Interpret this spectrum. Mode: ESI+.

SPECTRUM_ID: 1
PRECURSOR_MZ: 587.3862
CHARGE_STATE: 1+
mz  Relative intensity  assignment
60.9219  6
60.9250  21
118.0761  7
211.1097  12  C13H16NaO+
215.1418  7  C13H20NaO+
248.2847  6
383.2359  8  C26H32NaO+
399.2646  9
481.3082  18  C32H42NaO2+ loss of C8H10
495.3238  82  C33H44NaO2+ loss of C7H8
495.3987  11
557.3447  9
587.3870  1000  precursor
Annotation: [M+Na]+ of C40H52O2: Canthaxanthin (Euglenanone), CC(C=CC=C(C)C=CC1=C(C)C(=O)CCC1(C)C)=CC=CC=C(C)C=CC=C(C)C=CC1=C(C)C(=O)CCC1(C)C, or an isomer much like it. Class: Prenol lipids. Another ion of the same compound would help confirm this. (p = 0.91). Eluted at 398 s.

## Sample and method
Source: Danio rerio
MS platform: Thermo Q Exactive HF-X Orbitrap
Method: reversed phase C18, positive/negative switching, lipidomics
Time: 4 weeks
Genotype: wild type
Material: muscle
This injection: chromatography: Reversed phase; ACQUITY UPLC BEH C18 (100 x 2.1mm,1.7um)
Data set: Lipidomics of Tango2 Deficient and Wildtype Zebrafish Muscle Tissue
